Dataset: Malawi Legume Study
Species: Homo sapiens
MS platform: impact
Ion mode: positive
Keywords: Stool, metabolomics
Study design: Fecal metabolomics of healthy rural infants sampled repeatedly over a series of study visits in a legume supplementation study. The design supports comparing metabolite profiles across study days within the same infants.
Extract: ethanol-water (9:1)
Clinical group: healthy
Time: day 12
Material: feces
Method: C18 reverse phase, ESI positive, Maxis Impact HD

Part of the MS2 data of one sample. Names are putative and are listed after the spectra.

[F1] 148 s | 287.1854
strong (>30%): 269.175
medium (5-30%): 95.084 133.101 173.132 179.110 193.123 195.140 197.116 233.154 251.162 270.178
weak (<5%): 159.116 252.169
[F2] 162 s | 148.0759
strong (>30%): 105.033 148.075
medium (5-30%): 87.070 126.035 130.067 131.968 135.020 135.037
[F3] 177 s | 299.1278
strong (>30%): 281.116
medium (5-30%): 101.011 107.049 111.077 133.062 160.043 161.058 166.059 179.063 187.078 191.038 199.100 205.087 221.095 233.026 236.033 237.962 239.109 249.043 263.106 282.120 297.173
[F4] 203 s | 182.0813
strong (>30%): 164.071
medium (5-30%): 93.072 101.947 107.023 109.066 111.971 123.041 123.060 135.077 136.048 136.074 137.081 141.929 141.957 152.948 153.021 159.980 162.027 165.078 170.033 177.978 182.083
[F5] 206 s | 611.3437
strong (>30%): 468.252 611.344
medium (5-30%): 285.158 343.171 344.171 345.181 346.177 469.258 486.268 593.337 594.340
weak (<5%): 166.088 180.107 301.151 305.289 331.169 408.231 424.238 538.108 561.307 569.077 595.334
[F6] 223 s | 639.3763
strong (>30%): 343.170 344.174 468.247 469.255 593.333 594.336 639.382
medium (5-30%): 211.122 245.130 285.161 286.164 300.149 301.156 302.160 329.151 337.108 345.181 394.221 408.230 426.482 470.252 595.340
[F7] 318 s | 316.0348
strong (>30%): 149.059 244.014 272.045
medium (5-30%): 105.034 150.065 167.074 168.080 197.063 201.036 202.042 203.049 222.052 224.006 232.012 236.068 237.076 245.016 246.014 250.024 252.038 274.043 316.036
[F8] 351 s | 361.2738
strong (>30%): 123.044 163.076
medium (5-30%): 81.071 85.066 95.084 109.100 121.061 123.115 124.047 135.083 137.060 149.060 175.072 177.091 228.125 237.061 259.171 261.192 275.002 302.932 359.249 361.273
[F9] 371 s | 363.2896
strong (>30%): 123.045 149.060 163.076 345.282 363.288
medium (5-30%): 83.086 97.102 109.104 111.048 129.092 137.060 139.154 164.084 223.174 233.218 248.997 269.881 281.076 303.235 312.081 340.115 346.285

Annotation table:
F1 (287.1854): C15H27O5+; most likely C15H26O5 as [M+H]+. No structure assigned. Confidence 0.91.
Peaks:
- 95.084 C7H11+ loss of C8H16O5
- 133.101 C10H13+ loss of C5H14O5
- 159.116 C12H15+ loss of C3H12O5
- 173.132 C13H17+ loss of C2H10O5
- 193.123 C12H17O2+ loss of C3H10O3
- 197.116 C11H17O3+ loss of C4H10O2
- 233.154 C15H21O2+ loss of 3 H2O
- 269.175 C15H25O4+ loss of H2O
F2 (148.0759): Ion formula C9H10NO+; adduct and structure open.
Peaks:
- 105.033 C7H5O+ loss of C2H5N
- 148.075 C9H10NO+ (precursor)
F3 (299.1278): Ion formula C18H19O4+; adduct and structure open.
Ranked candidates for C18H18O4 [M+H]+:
- Enterolactone, O=C1OCC(Cc2cccc(O)c2)C1Cc1cccc(O)c1 (0.10)
- not listed (0.90)
Peaks:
- 107.049 C7H7O+ loss of C11H12O3
- 205.087 C12H13O3+ loss of C6H6O
- 221.095 C16H13O+ loss of C2H6O3
- 263.106 C18H15O2+ loss of 2 H2O
- 281.116 C18H17O3+ loss of H2O
F4 (182.0813): C9H12NO3+; most likely C9H11NO3 as [M+H]+. No structure assigned. Confidence 0.96.
Peaks:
- 109.066 C7H9O+ loss of C2H3NO2
- 164.071 C9H10NO2+ loss of H2O
- 182.083 C9H12NO3+ (precursor)
F5 (611.3437): C33H47N4O7+; most likely C33H46N4O7 as [M+H]+. No structure assigned. Confidence 0.91.
Peaks:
- 285.158 C17H21N2O2+
- 301.151 C12H21N4O5+
- 331.169 C23H23O2+
- 343.171 C24H23O2+
- 344.171 C16H26NO7+
- 345.181 C19H25N2O4+
- 408.231 C24H30N3O3+
- 486.268 C31H36NO4+ loss of C2H11N3O3
- 561.307 C32H41N4O5+ loss of CH6O2
- 593.337 C33H45N4O6+ loss of H2O
- 611.344 C33H47N4O7+ (precursor)
F6 (639.3763): Not annotated.
F7 (316.0348): Ion formula C14H10ClF3NO2+; adduct and structure open. Confidence 1.00.
Peaks:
- 149.059 C9H9O2+ loss of C5HClF3N
- 168.080 C12H10N+ loss of C2ClF3O2
- 201.036 C12H6FO2+ loss of C2H4ClF2N
- 203.049 C12H8FO2+ loss of C2H2ClF2N
- 222.052 C12H7F3N+ loss of C2H3ClO2
- 224.006 C11H5ClF2N+ loss of C3H5FO2
- 232.012 C10H6ClF3N+ loss of C4H4O2
- 236.068 C13H9F3N+ loss of CHClO2
- 244.014 C11H6ClF3N+ loss of C3H4O2
- 272.045 C13H10ClF3N+ loss of CO2
- 316.036 C14H10ClF3NO2+ (precursor)
F8 (361.2738): Ion formula C23H37O3+; adduct and structure open. Confidence 0.96.
Peaks:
- 81.071 C6H9+
- 85.066 C5H9O+
- 109.100 C8H13+
- 123.044 C7H7O2+
- 137.060 C8H9O2+
- 149.060 C9H9O2+
- 163.076 C10H11O2+ loss of C13H26O
- 177.091 C11H13O2+ loss of C12H24O
- 259.171 C17H23O2+ loss of C6H14O
- 361.273 C23H37O3+ (precursor)
F9 (363.2896): Ion formula C23H39O3+; adduct and structure open. Confidence 0.97.
Ranked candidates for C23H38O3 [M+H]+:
- Hansfordiol E, CC(O)CCCCCCC=CCCCCCCCc1cc(O)cc(O)c1 (0.05)
- Hansfordiol G, CCC(O)CCCCCC=CCCCCCCCc1cc(O)cc(O)c1 (0.04)
- 5-[(Z,11S)-11-hydroxyheptadec-8-enyl]benzene-1,3-diol, CCCCCCC(O)CC=CCCCCCCCc1cc(O)cc(O)c1 (0.03)
- not listed (0.88)
Peaks:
- 83.086 C6H11+
- 97.102 C7H13+
- 123.045 C7H7O2+
- 129.092 C7H13O2+
- 137.060 C8H9O2+
- 149.060 C9H9O2+
- 163.076 C10H11O2+
- 363.288 C23H39O3+ (precursor)
